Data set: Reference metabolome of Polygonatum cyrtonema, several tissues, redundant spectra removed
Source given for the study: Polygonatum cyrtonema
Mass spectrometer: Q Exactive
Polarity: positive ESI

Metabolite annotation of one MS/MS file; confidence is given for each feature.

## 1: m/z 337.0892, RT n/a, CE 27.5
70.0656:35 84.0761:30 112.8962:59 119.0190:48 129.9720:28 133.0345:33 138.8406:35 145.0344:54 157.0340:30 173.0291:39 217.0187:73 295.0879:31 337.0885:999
Unknown.

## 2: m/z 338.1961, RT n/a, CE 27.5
53.0394:53[C4H5+] 67.0549:84[C5H7+] 69.0706:146[C5H9+] 70.0658:49[C4H8N+] 79.0547:87[C6H7+] 80.0501:52[C5H6N+] 81.0339:73[C5H5O+] 81.0704:94[C6H9+] 93.0703:144[C7H9+] 94.0417:75 97.0651:75[C6H9O+] 107.0857:100[C8H11+] 108.0446:410[C6H6NO+] 109.0288:196[C6H5O2+] 122.0360:98 135.1166:156[C10H15+] 136.0392:797[C7H6NO2+] 137.0596:999[C8H9O2+] 138.0629:100 150.0551:63[C8H8NO2+] 153.1272:67[C10H17O+] 154.0496:767[C7H8NO3+] 168.0653:907[C8H10NO3+] 169.0493:251[C8H9O4+] 181.0345:64 186.0756:306[C8H12NO4+] 313.1518:89 338.1967:88[C18H28NO5+ (precursor)]
Ion formula C18H28NO5+; adduct and structure open.

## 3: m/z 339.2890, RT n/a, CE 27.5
55.0551:433[C4H7+] 57.0343:218[C3H5O+] 57.0707:185[C4H9+] 67.0550:326[C5H7+] 69.0706:594[C5H9+] 71.0863:99[C5H11+] 79.0548:151[C6H7+] 81.0705:370[C6H9+] 83.0861:404[C6H11+] 85.1015:47[C6H13+] 91.0547:31[C7H7+] 93.0703:194[C7H9+] 95.0860:349[C7H11+] 97.0652:40[C6H9O+] 97.1016:212[C7H13+] 107.0857:122[C8H11+] 109.1015:141[C8H13+] 111.0806:31[C7H11O+] 111.1171:52[C8H15+] 121.1013:154[C9H13+] 123.1170:33[C9H15+] 125.0962:24[C8H13O+] 135.1167:116[C10H15+] 149.1324:52[C11H17+] 247.2416:25[C18H31+ (C3H8O3 lost)] 265.2530:41[C18H33O+ (C3H6O2 lost)] 283.1689:30 339.2890:999[C21H39O3+ (precursor)]
C21H39O3+; most likely C21H40O4 as [M+H-H2O]+. No structure assigned.

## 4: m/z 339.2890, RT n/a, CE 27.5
55.0550:376[C4H7+] 57.0343:178[C3H5O+] 57.0707:151[C4H9+] 67.0550:250[C5H7+] 69.0706:483[C5H9+] 71.0863:73[C5H11+] 79.0549:108[C6H7+] 81.0705:255[C6H9+] 83.0861:296[C6H11+] 85.1016:31[C6H13+] 91.0546:21[C7H7+] 93.0703:154[C7H9+] 95.0860:256[C7H11+] 97.0651:49[C6H9O+] 97.1016:182[C7H13+] 107.0859:81[C8H11+] 109.1013:95[C8H13+] 111.0807:20[C7H11O+] 111.1170:47[C8H15+] 121.1013:120[C9H13+] 123.1169:48[C9H15+] 135.1166:91[C10H15+] 149.1324:40[C11H17+] 247.2426:28[C18H31+ (C3H8O3 lost)] 265.2525:30[C18H33O+ (C3H6O2 lost)] 339.2891:999[C21H39O3+ (precursor)]
C21H39O3+; most likely C21H40O4 as [M+H-H2O]+. No structure assigned.

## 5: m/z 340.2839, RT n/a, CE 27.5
55.0550:206[C4H7+] 57.0706:51[C4H9+] 60.0452:298[C2H6NO+] 67.0550:160[C5H7+] 69.0706:249[C5H9+] 79.0548:31[C6H7+] 81.0703:160[C6H9+] 83.0860:174[C6H11+] 91.0545:42[C7H7+] 93.0702:49[C7H9+] 95.0860:152[C7H11+] 97.1015:104[C7H13+] 105.0701:46[C8H9+] 107.0857:54[C8H11+] 109.1014:74[C8H13+] 111.1168:28[C8H15+] 119.0858:41[C9H11+] 121.1013:45[C9H13+] 133.1014:35[C10H13+] 142.1590:113[C9H20N+] 147.1167:52[C11H15+] 154.1223:59[C9H16NO+] 172.1331:31[C9H18NO2+] 245.2264:54[C18H29+ (C2H9NO3 lost)] 280.2633:126[C18H34NO+ (C2H4O2 lost)] 298.2738:126[C18H36NO2+ (C2H2O lost)] 322.2732:36 340.2847:999[C20H38NO3+ (precursor)]
Ion formula C20H38NO3+; adduct and structure open.

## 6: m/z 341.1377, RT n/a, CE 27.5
70.0658:128 86.0968:92 137.0596:999[C8H9O2+] 174.0682:102[C11H10O2+•] 175.0752:235[C11H11O2+] 187.0752:385[C12H11O2+] 189.0907:127[C12H13O2+] 203.0851:114[C16H11+] 211.0750:237[C14H11O2+] 217.0860:148[C13H13O3+] 219.0808:95[C16H11O+] 227.0698:189[C14H11O3+] 231.0799:156[C17H11O+] 239.0697:189[C15H11O3+] 240.0779:138[C15H12O3+•] 248.0829:228[C17H12O2+•] 255.0652:142[C15H11O4+ (C5H10O lost)] 256.0729:101[C15H12O4+•] 263.1063:214[C18H15O2+ (C2H6O3 lost)] 270.0883:327[C16H14O4+•] 271.0963:485[C16H15O4+ (C4H6O lost)] 276.0784:128[C18H12O3+•] 279.1006:108 283.0972:121[C17H15O4+ (C3H6O lost)] 291.1012:633[C19H15O3+ (CH6O2 lost)] 311.1266:98 323.1274:459[C20H19O4+ (H2O lost)] 341.1385:214[C20H21O5+ (precursor)]
Precursor ion composition C20H21O5+; no structure assigned.

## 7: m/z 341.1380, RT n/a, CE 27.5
81.0704:86[C6H9+] 122.0364:74 137.0596:999[C8H9O2+] 175.0753:187[C11H11O2+] 187.0752:311[C12H11O2+] 189.0909:110[C12H13O2+] 203.0853:119[C16H11+] 211.0753:231[C14H11O2+] 217.0860:98[C13H13O3+] 219.0800:111[C16H11O+] 220.0879:71 227.0701:121[C14H11O3+] 231.0804:130[C17H11O+] 239.0699:117[C15H11O3+] 240.0772:105 247.0756:70[C17H11O2+ (C3H10O3 lost)] 248.0832:193[C17H12O2+•] 256.0723:73 263.1062:151[C18H15O2+ (C2H6O3 lost)] 270.0889:162[C16H14O4+•] 271.0961:379[C16H15O4+ (C4H6O lost)] 276.0782:104[C18H12O3+•] 279.1017:98[C18H15O3+ (C2H6O2 lost)] 283.0967:98[C17H15O4+ (C3H6O lost)] 291.1010:446[C19H15O3+ (CH6O2 lost)] 311.1278:82[C19H19O4+ (CH2O lost)] 323.1277:240[C20H19O4+ (H2O lost)] 341.1388:177[C20H21O5+ (precursor)]
Ion formula C20H21O5+; adduct and structure open.

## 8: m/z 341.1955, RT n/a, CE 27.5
55.0550:317[C4H7+] 67.0550:560[C5H7+] 69.0342:564[C4H5O+] 69.0706:318[C5H9+] 79.0548:548[C6H7+] 81.0341:712[C5H5O+] 81.0705:999[C6H9+] 83.0497:358[C5H7O+] 91.0545:515[C7H7+] 93.0704:637[C7H9+] 95.0496:189[C6H7O+] 95.0860:760[C7H11+] 97.0288:279[C5H5O2+] 97.0651:262[C6H9O+] 105.0702:486[C8H9+] 107.0857:330[C8H11+] 109.0651:233[C7H9O+] 109.1013:244[C8H13+] 119.0856:377[C9H11+] 123.0803:199[C8H11O+] 127.0389:215[C6H7O3+] 131.0855:215[C10H11+] 133.1013:232[C10H13+] 151.0755:344[C9H11O2+] 161.1323:270[C12H17+] 305.1741:435[C18H25O4+ (2 H2O lost)] 323.1851:673[C18H27O5+ (H2O lost)] 341.1947:192[C18H29O6+ (precursor)]
Formula only (level 4): ion C18H29O6+; adduct uncertain.

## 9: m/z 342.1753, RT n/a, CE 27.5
57.0342:66[C3H5O+] 69.0340:40[C4H5O+] 70.0659:182 72.0814:66 81.0703:56[C6H9+] 84.0450:66 84.0814:103 85.0290:149[C4H5O2+] 86.0969:54 91.0581:41 99.0807:114[C6H11O+] 110.0714:113 117.0911:999[C6H13O2+] 129.1022:72 162.0550:58[C9H8NO2+] 163.0386:40[C9H7O3+] 163.0967:118[C7H15O4+]
C13H28NO9+; most likely C13H24O9 as [M+NH4]+. No structure assigned.

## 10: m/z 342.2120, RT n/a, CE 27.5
55.0551:48[C4H7+] 57.0706:55[C4H9+] 70.0658:999 72.0815:75 84.0814:88 85.0290:94[C4H5O2+] 86.0970:296 89.0602:190[C4H9O2+] 101.0964:72[C6H13O+] 107.0705:176[C4H11O3+] 110.0716:62 120.0809:58 129.1022:63 163.1328:430[C8H19O3+] 183.1489:128 195.1126:49 211.1443:102 229.1544:347
Ion formula C14H32NO8+; adduct and structure open. Likely class: Organooxygen compounds.

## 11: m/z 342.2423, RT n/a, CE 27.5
55.0550:33[C4H7+] 56.0504:30[C3H6N+] 67.0549:31[C5H7+] 69.0705:44[C5H9+] 79.0548:35[C6H7+] 81.0704:46[C6H9+] 82.0657:53[C5H8N+] 91.0545:40[C7H7+] 93.0703:36[C7H9+] 94.0655:48[C6H8N+] 95.0858:49[C7H11+] 105.0701:146[C8H9+] 107.0857:49[C8H11+] 108.0811:72[C7H10N+] 119.0857:94[C9H11+] 122.0968:36[C8H12N+] 128.0708:52[C6H10NO2+] 131.0854:37[C10H11+] 133.1013:68[C10H13+] 145.1010:84[C11H13+] 154.0861:211[C8H12NO2+] 159.1167:50[C12H15+] 168.1022:32[C9H14NO2+] 171.1166:41[C13H15+] 194.1174:49[C11H16NO2+] 201.1638:33[C15H21+] 270.2214:32[C19H28N+ (C3H4O2 lost)] 342.2424:999[C22H32NO2+ (precursor)]
Ion formula C22H32NO2+; adduct and structure open.

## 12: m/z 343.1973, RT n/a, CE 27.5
70.0658:999[C4H8N+] 72.0814:126[C4H10N+] 84.0449:71[C4H6NO+] 84.0813:242[C5H10N+] 86.0969:487[C5H12N+] 87.0557:42[C3H7N2O+] 110.0715:60[C5H8N3+] 116.0708:261[C5H10NO2+] 129.1022:128[C6H13N2O+] 141.1021:57[C7H13N2O+] 143.1177:83[C7H15N2O+] 155.1177:64[C8H15N2O+] 173.0919:429[C7H13N2O3+] 183.1129:51[C9H15N2O2+] 200.1393:246[C9H18N3O2+] 228.1337:55[C10H18N3O3+]
C15H27N4O5+; most likely C15H26N4O5 as [M+H]+. No structure assigned. Likely class: Carboxylic acids and derivatives.
Structure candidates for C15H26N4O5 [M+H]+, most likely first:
  30% Asn-Ile-Pro, CCC(C)C(NC(=O)C(N)CC(N)=O)C(=O)N1CCCC1C(=O)O
  70% other

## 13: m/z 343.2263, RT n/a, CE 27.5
55.0550:209[C4H7+] 67.0549:344[C5H7+] 70.0408:257 71.0498:235[C4H7O+] 79.0548:268[C6H7+] 81.0704:318[C6H9+] 91.0546:370[C7H7+] 93.0703:821[C7H9+] 95.0496:723[C6H7O+] 95.0859:829[C7H11+] 105.0702:956[C8H9+] 107.0858:622[C8H11+] 109.0651:215[C7H9O+] 117.0699:345[C9H9+] 119.0856:358[C9H11+] 121.0647:205[C8H9O+] 121.1012:184[C9H13+] 123.0804:339[C8H11O+] 130.0777:236[C10H10+•] 133.1010:207[C10H13+] 135.0802:298[C9H11O+] 135.1169:182[C10H15+] 145.1010:999[C11H13+] 151.0752:542[C9H11O2+] 163.1116:686[C11H15O+] 165.0911:244[C10H13O2+] 221.1531:337[C14H21O2+] 343.2264:961[C22H31O3+ (precursor)]
Ion formula C22H31O3+; adduct and structure open.

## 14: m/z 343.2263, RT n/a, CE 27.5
55.0550:171[C4H7+] 67.0549:298[C5H7+] 71.0498:188[C4H7O+] 79.0547:249[C6H7+] 81.0704:334[C6H9+] 91.0546:339[C7H7+] 93.0703:792[C7H9+] 95.0495:639[C6H7O+] 95.0859:874[C7H11+] 97.0651:192[C6H9O+] 105.0701:898[C8H9+] 107.0857:600[C8H11+] 109.0649:171[C7H9O+] 117.0699:309[C9H9+] 119.0857:363[C9H11+] 121.0648:169[C8H9O+] 121.1011:199[C9H13+] 123.0804:318[C8H11O+] 130.0778:194[C10H10+•] 133.1012:175[C10H13+] 135.0803:270[C9H11O+] 135.1168:194[C10H15+] 145.1010:999[C11H13+] 151.0750:526[C9H11O2+] 163.1115:759[C11H15O+] 165.0910:229[C10H13O2+] 221.1533:324[C14H21O2+] 343.2262:870[C22H31O3+ (precursor)]
Ion formula C22H31O3+; adduct and structure open.

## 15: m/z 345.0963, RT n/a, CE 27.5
151.0388:30[C8H7O3+] 231.0649:82[C13H11O4+] 259.0598:164[C14H11O5+ (C4H6O2 lost)] 287.0545:145[C15H11O6+ (C3H6O lost)] 301.0705:34[C16H13O6+ (C2H4O lost)] 302.0781:31 315.0494:240[C16H11O7+ (C2H6 lost)] 329.0652:165[C17H13O7+ (CH4 lost)] 330.0728:663[C17H14O7+•] 331.0763:32 345.0963:999[C18H17O7+ (precursor)]
Level 2: Pachypodol | C18H16O7 | [M+H]+ | COc1cc(O)c2c(=O)c(OC)c(-c3ccc(O)c(OC)c3)oc2c1 Alternative with the same formula: Ayanin (COc1cc(O)c2c(=O)c(OC)c(-c3ccc(OC)c(O)c3)oc2c1).

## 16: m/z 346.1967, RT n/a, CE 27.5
55.0550:130[C4H7+] 72.0814:999[C4H10N+] 86.0969:222[C5H12N+] 88.0397:60[C3H6NO2+] 132.1017:110[C6H14NO2+] 141.1019:44[C7H13N2O+] 169.0972:91[C8H13N2O2+] 187.1075:230[C8H15N2O3+] 201.1230:69[C9H17N2O3+] 215.1024:220[C9H15N2O4+] 247.1286:156[C10H19N2O5+ (C5H9NO lost)]
C15H28N3O6+; most likely C15H27N3O6 as [M+H]+. No structure assigned.
Structure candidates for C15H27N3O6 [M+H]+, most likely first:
  9% Val-Asp-Ile, CCC(C)C(NC(=O)C(CC(=O)O)NC(=O)C(N)C(C)C)C(=O)O
  7% Val-Asp-Leu, CC(C)CC(NC(=O)C(CC(=O)O)NC(=O)C(N)C(C)C)C(=O)O
  84% other

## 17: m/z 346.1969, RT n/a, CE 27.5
55.0550:92[C4H7+] 70.0658:175[C4H8N+] 72.0814:894[C4H10N+] 82.0657:58[C5H8N+] 84.0813:86[C5H10N+] 86.0969:727[C5H12N+] 88.0398:171[C3H6NO2+] 96.0812:53[C6H10N+] 98.0237:46[C4H4NO2+] 120.0810:56[C8H10N+] 124.0756:41[C7H10NO+] 127.0866:180[C6H11N2O+] 129.1021:54[C6H13N2O+] 132.1017:99[C6H14NO2+] 137.0596:65[C8H9O2+] 141.1019:76[C7H13N2O+] 142.0861:274[C7H12NO2+] 156.1018:84[C8H14NO2+] 169.0967:69[C8H13N2O2+] 187.1076:999[C8H15N2O3+] 201.1232:547[C9H17N2O3+] 215.1024:222[C9H15N2O4+] 229.1180:109[C10H17N2O4+]
C15H28N3O6+; most likely C15H27N3O6 as [M+H]+. No structure assigned.
Structure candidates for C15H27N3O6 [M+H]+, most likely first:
  9% Val-Asp-Ile, CCC(C)C(NC(=O)C(CC(=O)O)NC(=O)C(N)C(C)C)C(=O)O
  7% Val-Asp-Leu, CC(C)CC(NC(=O)C(CC(=O)O)NC(=O)C(N)C(C)C)C(=O)O
  84% other

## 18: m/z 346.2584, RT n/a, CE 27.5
52.9740:139 55.0550:326[C4H7+] 67.0549:817[C5H7+] 69.0707:429[C5H9+] 70.0644:754 79.0547:524[C6H7+] 81.0707:753[C6H9+] 81.0750:154 83.0861:345[C6H11+] 91.0546:407[C7H7+] 93.0703:474[C7H9+] 97.1017:327[C7H13+] 98.0247:152 107.0857:436[C8H11+] 109.1013:617[C8H13+] 119.0856:248[C9H11+] 121.1012:155[C9H13+] 125.0956:273[C8H13O+] 159.1162:178[C12H15+] 173.1171:999[C9H17O3+] 189.1129:334[C9H17O4+] 195.1380:391 213.1471:188 275.2003:599[C18H27O2+ (H9NO3 lost)] 341.9338:180
Ion formula C18H36NO5+; adduct and structure open.

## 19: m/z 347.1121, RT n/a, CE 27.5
91.0546:58[C7H7+] 122.0362:49 133.0283:82[C8H5O2+] 137.0596:530[C8H9O2+] 139.0752:103[C8H11O2+] 149.0596:242[C9H9O2+] 151.0757:52[C9H11O2+] 161.0231:125[C9H5O3+] 167.0704:49[C9H11O3+] 177.0545:648[C10H9O3+] 181.0493:999[C9H9O4+] 195.0652:194[C10H11O4+] 213.0909:56[C14H13O2+] 223.0599:461[C11H11O5+] 241.0857:92[C15H13O3+] 243.0648:96[C14H11O4+] 269.0807:80[C16H13O4+ (C2H6O3 lost)] 273.1117:579[C16H17O4+ (C2H2O3 lost)] 285.0744:51 300.0989:52 301.1067:504[C17H17O5+ (CH2O2 lost)] 329.1013:127[C18H17O6+ (H2O lost)] 347.1128:72[C18H19O7+ (precursor)]
C18H19O7+; most likely C18H18O7 as [M+H]+. No structure assigned.

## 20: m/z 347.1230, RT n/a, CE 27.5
55.0192:47 70.0658:59[C4H8N+] 137.0597:48[C8H9O2+] 178.0495:48[C9H8NO3+] 185.0707:41[C11H9N2O+] 199.0863:80[C12H11N2O+] 201.0658:55[C11H9N2O2+] 213.0659:86[C12H9N2O2+] 213.1020:75[C13H13N2O+] 227.0814:111[C13H11N2O2+] 227.1165:39 229.0965:39[C13H13N2O2+] 231.0759:57[C12H11N2O3+] 237.1018:48[C15H13N2O+] 241.0973:72[C14H13N2O2+] 255.0766:130[C14H11N2O3+ (C3H8O3 lost)] 255.1130:88[C15H15N2O2+ (C2H4O4 lost)] 265.0967:52[C16H13N2O2+ (CH6O4 lost)] 269.0917:115[C15H13N2O3+ (C2H6O3 lost)] 273.0870:68[C14H13N2O4+ (C3H6O2 lost)] 283.1072:285[C16H15N2O3+ (CH2O2 + H2O lost)] 287.1020:42[C15H15N2O4+ (C2H4O2 lost)] 293.0918:77[C17H13N2O3+ (3 H2O lost)] 301.1179:62[C16H17N2O4+ (CH2O2 lost)] 311.1021:490[C17H15N2O4+ (2 H2O lost)] 329.1126:945[C17H17N2O5+ (H2O lost)] 347.1231:999[C17H19N2O6+ (precursor)]
C17H19N2O6+; most likely C17H18N2O6 as [M+H]+. No structure assigned.
Structure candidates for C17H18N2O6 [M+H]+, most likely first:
  20% O=Cc1cc(CCC(=O)O)c(Cc2[nH]c(C=O)cc2CCC(=O)O)[nH]1
  80% other

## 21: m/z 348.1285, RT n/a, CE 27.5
70.0658:92[C4H8N+] 84.0449:999[C4H6NO+] 84.0813:45[C5H10N+] 85.0289:275[C4H5O2+] 86.0969:66[C5H12N+] 99.0444:111[C5H7O2+] 103.0393:324[C4H7O3+] 109.0286:100[C6H5O2+] 126.0550:216[C6H8NO2+] 127.0390:177[C6H7O3+] 145.0493:104[C6H9O4+] 168.0655:51[C8H10NO3+] 186.0755:73[C8H12NO4+] 204.0865:58[C8H14NO5+] 330.1169:51 348.1293:222[C14H22NO9+ (precursor)]
Ion formula C14H22NO9+; adduct and structure open. Likely class: Organooxygen compounds.

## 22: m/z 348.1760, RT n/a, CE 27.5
56.0503:91[C3H6N+] 58.0658:54[C3H8N+] 60.0452:199[C2H6NO+] 69.0706:51[C5H9+] 70.0658:118[C4H8N+] 72.0814:70[C4H10N+] 74.0607:216[C3H8NO+] 84.0449:240[C4H6NO+] 84.0812:92[C5H10N+] 86.0969:999[C5H12N+] 87.0558:117[C3H7N2O+] 101.0712:157[C4H9N2O+] 102.0554:78[C4H8NO2+] 128.1071:89[C7H14NO+] 130.0498:45[C5H8NO3+] 136.0617:343 140.0708:42[C7H10NO2+] 143.1176:55[C7H15N2O+] 148.0602:128[C5H10NO4+] 173.1283:760[C8H17N2O2+] 187.1439:579[C9H19N2O2+] 201.1232:221[C9H17N2O3+] 203.1028:85[C8H15N2O4+] 215.1389:125[C10H19N2O3+] 231.0972:56[C9H15N2O5+]
C14H26N3O7+; most likely C14H25N3O7 as [M+H]+. No structure assigned.
